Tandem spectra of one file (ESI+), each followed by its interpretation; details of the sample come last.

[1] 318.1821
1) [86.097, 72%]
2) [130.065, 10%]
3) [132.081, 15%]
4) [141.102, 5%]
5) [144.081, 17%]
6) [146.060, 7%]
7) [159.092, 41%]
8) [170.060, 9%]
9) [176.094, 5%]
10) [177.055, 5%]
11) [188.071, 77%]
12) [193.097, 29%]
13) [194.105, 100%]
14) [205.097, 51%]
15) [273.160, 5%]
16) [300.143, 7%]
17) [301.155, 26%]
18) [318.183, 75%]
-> Tentative composition C17H24N3O3+. Confidence 0.82. Retention time: 4.0 min.
Assigned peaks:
318.183 C17H24N3O3+ precursor
301.155 C17H21N2O3+
273.160 C16H21N2O2+
205.097 C11H13N2O2+
194.105 C10H14N2O2+•
193.097 C10H13N2O2+
188.071 C11H10NO2+
177.055 C10H9O3+
170.060 C11H8NO+
159.092 C10H11N2+
146.060 C9H8NO+
144.081 C10H10N+
141.102 C7H13N2O+
132.081 C9H10N+
130.065 C9H8N+
86.097 C5H12N+

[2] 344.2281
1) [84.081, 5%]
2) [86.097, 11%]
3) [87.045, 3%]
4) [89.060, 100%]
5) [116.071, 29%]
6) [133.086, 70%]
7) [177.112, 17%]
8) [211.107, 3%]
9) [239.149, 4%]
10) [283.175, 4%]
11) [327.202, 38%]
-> Ion formula C14H34NO8+; adduct and structure open. Confidence 1.00. Retention time: 3.1 min.
Assigned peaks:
327.202 C14H31O8+
283.175 C12H27O7+
177.112 C8H17O4+
133.086 C6H13O3+
89.060 C4H9O2+

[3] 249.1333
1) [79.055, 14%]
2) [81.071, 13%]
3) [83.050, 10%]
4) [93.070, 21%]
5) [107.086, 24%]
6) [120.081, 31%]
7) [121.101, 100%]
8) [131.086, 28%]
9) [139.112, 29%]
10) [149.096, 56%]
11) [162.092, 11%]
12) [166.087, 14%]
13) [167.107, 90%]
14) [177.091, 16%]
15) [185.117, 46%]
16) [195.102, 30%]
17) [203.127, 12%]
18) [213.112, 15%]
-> Unassigned. Retention time: 3.7 min.

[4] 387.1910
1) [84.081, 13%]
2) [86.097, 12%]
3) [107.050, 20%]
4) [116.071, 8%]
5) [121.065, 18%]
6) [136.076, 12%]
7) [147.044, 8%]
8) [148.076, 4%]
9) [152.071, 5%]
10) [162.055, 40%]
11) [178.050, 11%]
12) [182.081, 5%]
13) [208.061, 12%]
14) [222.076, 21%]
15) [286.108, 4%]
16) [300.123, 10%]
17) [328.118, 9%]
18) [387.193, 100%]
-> C21H27N2O5+; most likely C21H27N2O5 as [M]+. No structure assigned. Class: Carboxylic acids and derivatives. Confidence 0.91. Retention time: 3.1 min.
Assigned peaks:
387.193 C21H27N2O5+ precursor
328.118 C18H18NO5+
300.123 C17H18NO4+
286.108 C16H16NO4+
222.076 C11H12NO4+
208.061 C10H10NO4+
182.081 C9H12NO3+
178.050 C9H8NO3+
162.055 C9H8NO2+
152.071 C8H10NO2+
148.076 C9H10NO+
147.044 C9H7O2+
136.076 C8H10NO+
121.065 C8H9O+
116.071 C5H10NO2+
107.050 C7H7O+
86.097 C5H12N+
84.081 C5H10N+
Possible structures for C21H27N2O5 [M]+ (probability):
C[N+](C)(C)C(Cc1ccc(O)cc1)C(=O)NC(Cc1ccc(O)cc1)C(=O)O (in silico) 0.22
not listed 0.78

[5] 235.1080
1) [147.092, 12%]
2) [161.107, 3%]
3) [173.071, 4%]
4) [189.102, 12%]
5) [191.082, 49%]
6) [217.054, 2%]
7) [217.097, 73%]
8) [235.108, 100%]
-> Ion formula C12H15N2O3+; adduct and structure open. Confidence 1.00. Retention time: 4.0 min.
Assigned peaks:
235.108 C12H15N2O3+ precursor
217.097 C12H13N2O2+
191.082 C10H11N2O2+
189.102 C11H13N2O+
173.071 C10H9N2O+
161.107 C10H13N2+
147.092 C9H11N2+

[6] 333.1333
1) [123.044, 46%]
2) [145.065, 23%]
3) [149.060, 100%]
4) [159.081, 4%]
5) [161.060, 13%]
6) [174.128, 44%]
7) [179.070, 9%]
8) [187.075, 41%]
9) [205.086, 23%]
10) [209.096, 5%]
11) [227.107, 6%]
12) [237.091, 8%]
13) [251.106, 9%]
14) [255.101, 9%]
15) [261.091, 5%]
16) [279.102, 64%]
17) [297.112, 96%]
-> Ion formula C18H21O6+; adduct and structure open. Confidence 1.00. Retention time: 3.7 min.
Assigned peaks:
297.112 C18H17O4+
279.102 C18H15O3+
261.091 C18H13O2+
255.101 C16H15O3+
251.106 C17H15O2+
237.091 C16H13O2+
227.107 C15H15O2+
209.096 C15H13O+
205.086 C12H13O3+
187.075 C12H11O2+
179.070 C10H11O3+
161.060 C10H9O2+
159.081 C11H11O+
149.060 C9H9O2+
145.065 C10H9O+
123.044 C7H7O2+

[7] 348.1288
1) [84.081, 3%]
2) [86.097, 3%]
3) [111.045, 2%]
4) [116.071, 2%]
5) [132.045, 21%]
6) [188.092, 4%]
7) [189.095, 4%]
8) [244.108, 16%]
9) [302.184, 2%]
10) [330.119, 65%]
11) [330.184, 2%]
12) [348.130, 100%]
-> Unknown. Retention time: 3.1 min.

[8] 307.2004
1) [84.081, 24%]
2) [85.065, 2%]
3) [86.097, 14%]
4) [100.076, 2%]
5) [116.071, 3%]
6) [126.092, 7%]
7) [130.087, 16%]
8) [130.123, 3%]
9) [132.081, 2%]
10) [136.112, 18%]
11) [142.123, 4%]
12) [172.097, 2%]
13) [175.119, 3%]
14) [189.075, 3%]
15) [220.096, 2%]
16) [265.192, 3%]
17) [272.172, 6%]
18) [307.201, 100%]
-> C17H27N2O3+; most likely C17H26N2O3 as [M+H]+. No structure assigned. Confidence 0.94. Retention time: 2.9 min.
Assigned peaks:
307.201 C17H27N2O3+ precursor
265.192 C15H25N2O2+
172.097 C8H14NO3+
142.123 C8H16NO+
136.112 C9H14N+
132.081 C9H10N+
130.123 C7H16NO+
130.087 C6H12NO2+
126.092 C7H12NO+
116.071 C5H10NO2+
100.076 C5H10NO+
86.097 C5H12N+
85.065 C5H9O+
84.081 C5H10N+
Possible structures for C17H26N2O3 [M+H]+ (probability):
CC(=O)NC(CCCCNCCCc1ccccc1)C(=O)O (in silico) 0.19
not listed 0.81

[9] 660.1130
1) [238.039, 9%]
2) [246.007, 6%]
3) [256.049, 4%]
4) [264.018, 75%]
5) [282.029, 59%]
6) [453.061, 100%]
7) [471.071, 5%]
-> Unknown. Retention time: 2.8 min.

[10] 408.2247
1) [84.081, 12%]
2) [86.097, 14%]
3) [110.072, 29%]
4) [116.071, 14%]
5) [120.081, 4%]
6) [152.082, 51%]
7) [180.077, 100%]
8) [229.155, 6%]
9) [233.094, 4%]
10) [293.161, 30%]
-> C19H30N5O5+; most likely C19H29N5O5 as [M+H]+. No structure assigned. Confidence 0.99. Retention time: 3.5 min.
Assigned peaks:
293.161 C14H21N4O3+
229.155 C11H21N2O3+
180.077 C8H10N3O2+
152.082 C7H10N3O+
120.081 C8H10N+
116.071 C5H10NO2+
110.072 C5H8N3+
86.097 C5H12N+
84.081 C5H10N+
Possible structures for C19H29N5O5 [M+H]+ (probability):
CC(=O)NC(Cc1cnc[nH]1)C(=O)NC(CC(C)C)C(=O)N1CCCC1C(=O)O (in silico) 0.13
CCC(C)C(NC(=O)C(Cc1cnc[nH]1)NC(C)=O)C(=O)N1CCCC1C(=O)O (in silico) 0.06
not listed 0.81

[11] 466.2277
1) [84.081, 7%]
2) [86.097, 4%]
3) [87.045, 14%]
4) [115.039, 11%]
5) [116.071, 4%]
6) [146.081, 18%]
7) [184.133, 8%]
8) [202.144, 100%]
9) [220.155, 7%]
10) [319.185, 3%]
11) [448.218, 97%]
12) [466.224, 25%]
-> Formula only (level 4): C20H35NO11, [M+H]+. Retention time: 3.2 min.
Assigned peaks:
466.224 C20H36NO11+ precursor
448.218 C20H34NO10+
220.155 C10H22NO4+
202.144 C10H20NO3+
184.133 C10H18NO2+
146.081 C6H12NO3+
115.039 C5H7O3+
87.045 C4H7O2+
86.097 C5H12N+
84.081 C5H10N+

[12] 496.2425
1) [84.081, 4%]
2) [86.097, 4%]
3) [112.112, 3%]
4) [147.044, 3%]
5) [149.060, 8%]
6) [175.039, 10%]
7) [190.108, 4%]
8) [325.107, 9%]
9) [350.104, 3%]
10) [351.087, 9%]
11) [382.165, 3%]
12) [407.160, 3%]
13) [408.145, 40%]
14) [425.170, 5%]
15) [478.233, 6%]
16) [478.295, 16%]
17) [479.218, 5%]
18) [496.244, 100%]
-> C27H34N3O6+; most likely C27H33N3O6 as [M+H]+. No structure assigned. Confidence 0.95. Retention time: 4.1 min.
Assigned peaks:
496.244 C27H34N3O6+ precursor
479.218 C27H31N2O6+
478.233 C27H32N3O5+
425.170 C23H25N2O6+
408.145 C23H22NO6+
407.160 C23H23N2O5+
382.165 C22H24NO5+
351.087 C20H15O6+
350.104 C20H16NO5+
325.107 C19H17O5+
190.108 C8H16NO4+
175.039 C10H7O3+
149.060 C9H9O2+
147.044 C9H7O2+
112.112 C7H14N+
86.097 C5H12N+
84.081 C5H10N+
Possible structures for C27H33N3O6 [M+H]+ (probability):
COc1ccc2cc1Oc1cc(cc(OC)c1O)C=CC(=O)NCCCCNCCCNC(=O)C=C2 0.07
COc1cc2ccc1Oc1cc(cc(OC)c1O)C=CC(=O)NCCCCNCCCNC(=O)C=C2 (in silico) 0.05
COc1c2ccc(c1OC)Oc1cc(ccc1O)C=CC(=O)NCCCNCCCCNC(=O)C=C2 0.04
not listed 0.84

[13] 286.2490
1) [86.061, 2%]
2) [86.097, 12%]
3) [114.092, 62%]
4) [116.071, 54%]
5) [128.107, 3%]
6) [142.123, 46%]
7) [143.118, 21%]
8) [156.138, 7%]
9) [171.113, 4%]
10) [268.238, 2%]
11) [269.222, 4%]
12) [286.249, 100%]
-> Ion formula C15H32N3O2+; adduct and structure open. Confidence 0.96. Retention time: 3.0 min.
Assigned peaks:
286.249 C15H32N3O2+ precursor
269.222 C15H29N2O2+
171.113 C8H15N2O2+
156.138 C9H18NO+
143.118 C7H15N2O+
142.123 C8H16NO+
128.107 C7H14NO+
116.071 C5H10NO2+
114.092 C6H12NO+
86.097 C5H12N+

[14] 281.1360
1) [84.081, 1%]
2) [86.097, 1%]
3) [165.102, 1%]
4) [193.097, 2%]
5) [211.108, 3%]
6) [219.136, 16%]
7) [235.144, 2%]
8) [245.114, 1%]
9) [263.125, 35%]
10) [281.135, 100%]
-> C13H22NaO5+; most likely C13H22O5 as [M+Na]+. No structure assigned. Another ion of the same compound would help confirm this. Confidence 0.92. Retention time: 3.0 min.
Assigned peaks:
281.135 C13H22NaO5+ precursor
263.125 C13H20NaO4+
219.136 C12H20NaO2+

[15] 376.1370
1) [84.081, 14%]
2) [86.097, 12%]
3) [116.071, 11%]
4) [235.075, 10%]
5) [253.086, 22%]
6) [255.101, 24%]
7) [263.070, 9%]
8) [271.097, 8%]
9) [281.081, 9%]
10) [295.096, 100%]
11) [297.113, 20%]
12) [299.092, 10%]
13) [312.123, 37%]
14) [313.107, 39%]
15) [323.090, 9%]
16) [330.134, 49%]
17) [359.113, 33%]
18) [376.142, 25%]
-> Ion formula C19H22NO7+; adduct and structure open. Confidence 0.98. Retention time: 3.4 min.
Assigned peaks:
376.142 C19H22NO7+ precursor
359.113 C19H19O7+
330.134 C18H20NO5+
323.090 C19H15O5+
313.107 C18H17O5+
312.123 C18H18NO4+
299.092 C17H15O5+
297.113 C18H17O4+
295.096 C18H15O4+
281.081 C17H13O4+
271.097 C16H15O4+
263.070 C17H11O3+
255.101 C16H15O3+
253.086 C16H13O3+
235.075 C16H11O2+
116.071 C5H10NO2+
86.097 C5H12N+
84.081 C5H10N+

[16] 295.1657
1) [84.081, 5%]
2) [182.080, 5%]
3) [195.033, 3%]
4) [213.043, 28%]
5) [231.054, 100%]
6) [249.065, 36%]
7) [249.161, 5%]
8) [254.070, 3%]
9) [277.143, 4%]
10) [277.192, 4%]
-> Unassigned. Retention time: 3.8 min.

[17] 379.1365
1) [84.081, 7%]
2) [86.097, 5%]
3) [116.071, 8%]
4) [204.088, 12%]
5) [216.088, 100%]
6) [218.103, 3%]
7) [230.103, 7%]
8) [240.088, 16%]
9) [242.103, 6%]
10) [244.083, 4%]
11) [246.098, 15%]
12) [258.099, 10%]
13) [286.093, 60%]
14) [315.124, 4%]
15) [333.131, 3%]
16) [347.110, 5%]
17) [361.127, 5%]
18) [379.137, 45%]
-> C15H19N6O6+; most likely C15H18N6O6 as [M+H]+. No structure assigned. Confidence 0.90. Retention time: 2.9 min.
Assigned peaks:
379.137 C15H19N6O6+ precursor
361.127 C15H17N6O5+
347.110 C14H15N6O5+
286.093 C13H12N5O3+
216.088 C10H10N5O+
204.088 C9H10N5O+
116.071 C5H10NO2+
86.097 C5H12N+
84.081 C5H10N+
Possible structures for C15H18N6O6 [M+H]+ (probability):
COC(=O)NC(C(=O)O)C(O)Cc1c(C)nc2n(C)c3nc[nH]c3c(=O)n12 (in silico) 0.22
not listed 0.78

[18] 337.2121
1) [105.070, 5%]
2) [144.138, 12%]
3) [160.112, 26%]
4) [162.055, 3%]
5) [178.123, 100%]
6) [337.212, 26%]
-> C18H29N2O4+; most likely C18H28N2O4 as [M+H]+. No structure assigned. Confidence 0.82. Retention time: 3.7 min.
Assigned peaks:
337.212 C18H29N2O4+ precursor
178.123 C11H16NO+
160.112 C11H14N+
144.138 C8H18NO+
105.070 C8H9+

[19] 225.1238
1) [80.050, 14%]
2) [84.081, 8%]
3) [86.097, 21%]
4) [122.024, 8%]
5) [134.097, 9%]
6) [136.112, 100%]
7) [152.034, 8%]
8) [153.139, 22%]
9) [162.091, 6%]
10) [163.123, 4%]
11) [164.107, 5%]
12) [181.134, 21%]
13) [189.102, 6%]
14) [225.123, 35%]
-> C11H17N2O3+; most likely C11H16N2O3 as [M+H]+. No structure assigned. Confidence 0.95. Retention time: 3.1 min.
Assigned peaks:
225.123 C11H17N2O3+ precursor
189.102 C11H13N2O+
181.134 C10H17N2O+
164.107 C10H14NO+
162.091 C10H12NO+
153.139 C9H17N2+
152.034 C7H6NO3+
136.112 C9H14N+
134.097 C9H12N+
122.024 C6H4NO2+
86.097 C5H12N+
84.081 C5H10N+
80.050 C5H6N+
Possible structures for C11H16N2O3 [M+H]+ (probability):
NCCCCCn1c(C=O)ccc1C(=O)O (in silico) 0.12
not listed 0.88

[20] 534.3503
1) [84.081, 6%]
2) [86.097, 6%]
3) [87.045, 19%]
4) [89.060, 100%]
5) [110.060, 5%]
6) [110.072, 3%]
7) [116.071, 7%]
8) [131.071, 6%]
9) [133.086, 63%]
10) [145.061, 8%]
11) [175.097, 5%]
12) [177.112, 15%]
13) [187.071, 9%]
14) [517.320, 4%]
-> Ion formula C23H52NO12+; adduct and structure open. Confidence 0.99. Retention time: 4.2 min.
Assigned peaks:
177.112 C8H17O4+
175.097 C8H15O4+
133.086 C6H13O3+
131.071 C6H11O3+
89.060 C4H9O2+
87.045 C4H7O2+

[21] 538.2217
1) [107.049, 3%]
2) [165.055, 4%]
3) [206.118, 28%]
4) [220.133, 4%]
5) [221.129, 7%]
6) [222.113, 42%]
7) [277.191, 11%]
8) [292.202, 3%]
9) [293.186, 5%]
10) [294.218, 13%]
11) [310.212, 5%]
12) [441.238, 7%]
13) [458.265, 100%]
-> C25H36N3O8S+; most likely C25H35N3O8S as [M+H]+. No structure assigned. Confidence 0.92. Retention time: 3.6 min.
Assigned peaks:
458.265 C25H36N3O5+
441.238 C25H33N2O5+
310.212 C16H28N3O3+
294.218 C16H28N3O2+
293.186 C16H25N2O3+
277.191 C16H25N2O2+
222.113 C12H16NO3+
221.129 C12H17N2O2+
220.133 C13H18NO2+
206.118 C12H16NO2+
165.055 C9H9O3+

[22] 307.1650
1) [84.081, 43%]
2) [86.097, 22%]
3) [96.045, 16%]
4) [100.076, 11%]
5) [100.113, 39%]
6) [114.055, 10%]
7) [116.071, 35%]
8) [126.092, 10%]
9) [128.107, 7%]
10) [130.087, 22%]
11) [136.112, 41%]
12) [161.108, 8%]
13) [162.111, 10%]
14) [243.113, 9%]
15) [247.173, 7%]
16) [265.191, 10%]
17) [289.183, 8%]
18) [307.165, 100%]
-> C16H23N2O4+; most likely C16H22N2O4 as [M+H]+. No structure assigned. Confidence 0.75. Retention time: 3.1 min.
Assigned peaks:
307.165 C16H23N2O4+ precursor
243.113 C14H15N2O2+
161.108 C10H13N2+
136.112 C9H14N+
130.087 C6H12NO2+
128.107 C7H14NO+
126.092 C7H12NO+
116.071 C5H10NO2+
114.055 C5H8NO2+
100.113 C6H14N+
100.076 C5H10NO+
96.045 C5H6NO+
86.097 C5H12N+
84.081 C5H10N+

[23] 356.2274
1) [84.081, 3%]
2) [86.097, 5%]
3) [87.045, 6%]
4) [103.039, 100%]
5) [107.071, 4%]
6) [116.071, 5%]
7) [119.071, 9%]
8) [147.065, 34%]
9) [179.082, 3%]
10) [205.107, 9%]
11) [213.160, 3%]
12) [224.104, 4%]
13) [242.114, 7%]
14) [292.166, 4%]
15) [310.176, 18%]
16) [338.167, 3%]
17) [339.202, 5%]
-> C15H34NO8+; most likely C15H30O8 as [M+NH4]+. No structure assigned. Confidence 0.92. Retention time: 4.2 min.
Assigned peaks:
339.202 C15H31O8+
147.065 C6H11O4+
119.071 C5H11O3+
103.039 C4H7O3+
87.045 C4H7O2+

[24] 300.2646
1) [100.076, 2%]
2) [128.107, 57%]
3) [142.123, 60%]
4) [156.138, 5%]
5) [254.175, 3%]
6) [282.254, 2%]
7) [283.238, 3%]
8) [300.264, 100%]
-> C16H34N3O2+ fits the precursor and fragments; [M+H]+ of C16H33N3O2. Structure not assigned. Retention time: 3.5 min.
Assigned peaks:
300.264 C16H34N3O2+ precursor
283.238 C16H31N2O2+
282.254 C16H32N3O+
156.138 C9H18NO+
142.123 C8H16NO+
128.107 C7H14NO+

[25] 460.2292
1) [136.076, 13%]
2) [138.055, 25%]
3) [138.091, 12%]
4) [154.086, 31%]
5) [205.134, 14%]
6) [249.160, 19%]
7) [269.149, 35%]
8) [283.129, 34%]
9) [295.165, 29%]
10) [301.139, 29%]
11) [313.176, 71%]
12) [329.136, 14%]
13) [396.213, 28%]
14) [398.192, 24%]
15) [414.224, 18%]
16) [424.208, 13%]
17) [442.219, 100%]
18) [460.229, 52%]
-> Level 4: C20H33N3O9 | [M+H]+. Retention time: 4.1 min.
Assigned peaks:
460.229 C20H34N3O9+ precursor
442.219 C20H32N3O8+
424.208 C20H30N3O7+
414.224 C19H32N3O7+
398.192 C18H28N3O7+
396.213 C19H30N3O6+
329.136 C14H21N2O7+
313.176 C15H25N2O5+
301.139 C13H21N2O6+
295.165 C15H23N2O4+
283.129 C13H19N2O5+
269.149 C13H21N2O4+
249.160 C14H21N2O2+
205.134 C12H17N2O+
154.086 C8H12NO2+
138.091 C8H12NO+
138.055 C7H8NO2+
136.076 C8H10NO+

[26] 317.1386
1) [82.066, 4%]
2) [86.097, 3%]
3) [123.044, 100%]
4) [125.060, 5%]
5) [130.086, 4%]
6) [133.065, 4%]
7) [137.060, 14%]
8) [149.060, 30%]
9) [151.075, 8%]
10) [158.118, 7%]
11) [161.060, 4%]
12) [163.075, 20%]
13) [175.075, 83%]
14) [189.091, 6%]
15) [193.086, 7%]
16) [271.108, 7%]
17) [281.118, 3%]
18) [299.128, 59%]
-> Ion formula C18H21O5+; adduct and structure open. Confidence 1.00. Retention time: 3.5 min.
Assigned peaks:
299.128 C18H19O4+
193.086 C11H13O3+
189.091 C12H13O2+
175.075 C11H11O2+
163.075 C10H11O2+
151.075 C9H11O2+
149.060 C9H9O2+
137.060 C8H9O2+
133.065 C9H9O+
125.060 C7H9O2+
123.044 C7H7O2+

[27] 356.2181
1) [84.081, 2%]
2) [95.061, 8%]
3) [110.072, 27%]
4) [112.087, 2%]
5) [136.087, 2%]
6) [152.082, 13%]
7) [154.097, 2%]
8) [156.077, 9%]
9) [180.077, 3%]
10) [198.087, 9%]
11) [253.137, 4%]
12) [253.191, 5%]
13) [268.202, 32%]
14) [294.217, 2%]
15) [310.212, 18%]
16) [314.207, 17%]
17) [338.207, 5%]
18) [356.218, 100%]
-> Tentative composition C17H30N3O5+. Confidence 0.60. Retention time: 3.2 min.
Assigned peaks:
356.218 C17H30N3O5+ precursor
338.207 C17H28N3O4+
314.207 C15H28N3O4+
310.212 C16H28N3O3+
294.217 C16H28N3O2+
268.202 C14H26N3O2+
253.191 C14H25N2O2+
198.087 C8H12N3O3+
180.077 C8H10N3O2+
156.077 C6H10N3O2+
154.097 C7H12N3O+
152.082 C7H10N3O+
136.087 C7H10N3+
112.087 C5H10N3+
110.072 C5H8N3+
95.061 C5H7N2+
84.081 C5H10N+
Possible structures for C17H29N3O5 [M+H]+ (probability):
N(alpha)-acetyl-N(tele)-(1,4-dihydroxynonan-3-yl)-histidine, CCCCCC(O)C(CCO)n1cnc(CC(NC(C)=O)C(=O)O)c1 0.41
not listed 0.59

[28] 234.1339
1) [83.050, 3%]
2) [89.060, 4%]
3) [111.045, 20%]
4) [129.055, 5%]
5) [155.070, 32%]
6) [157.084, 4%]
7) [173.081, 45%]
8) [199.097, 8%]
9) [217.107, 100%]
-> Ion formula C10H20NO5+; adduct and structure open. Confidence 1.00. Retention time: 3.8 min.
Assigned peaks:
217.107 C10H17O5+
199.097 C10H15O4+
173.081 C8H13O4+
155.070 C8H11O3+
129.055 C6H9O3+
111.045 C6H7O2+

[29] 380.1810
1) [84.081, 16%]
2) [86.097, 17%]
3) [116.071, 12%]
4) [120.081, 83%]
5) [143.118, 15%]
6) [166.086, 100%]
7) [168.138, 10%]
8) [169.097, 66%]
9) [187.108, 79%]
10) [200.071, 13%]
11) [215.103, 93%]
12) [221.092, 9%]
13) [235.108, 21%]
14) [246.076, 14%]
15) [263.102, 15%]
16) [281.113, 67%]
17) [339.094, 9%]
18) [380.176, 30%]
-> C18H26N3O6+; most likely C18H25N3O6 as [M+H]+. No structure assigned. Confidence 0.98. Retention time: 3.5 min.
Assigned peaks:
281.113 C13H17N2O5+
263.102 C13H15N2O4+
246.076 C13H12NO4+
235.108 C12H15N2O3+
221.092 C11H13N2O3+
215.103 C9H15N2O4+
200.071 C12H10NO2+
187.108 C8H15N2O3+
169.097 C8H13N2O2+
168.138 C10H18NO+
166.086 C9H12NO2+
143.118 C7H15N2O+
120.081 C8H10N+
116.071 C5H10NO2+
86.097 C5H12N+
84.081 C5H10N+
Possible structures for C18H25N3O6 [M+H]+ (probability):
Val-Asp-Phe, CC(C)C(N)C(=O)NC(CC(=O)O)C(=O)NC(Cc1ccccc1)C(=O)O 0.43
not listed 0.57

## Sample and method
Organism or sample type: Mus musculus
Acquired on: Q Exactive
Preparation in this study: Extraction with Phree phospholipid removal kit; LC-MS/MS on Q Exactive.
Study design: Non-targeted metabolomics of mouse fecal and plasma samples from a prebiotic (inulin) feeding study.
Material: feces
Treatment: inulin prebiotic
Extract: Phree phospholipid removal kit
Dataset: Plasma and Fecal Samples
Accession: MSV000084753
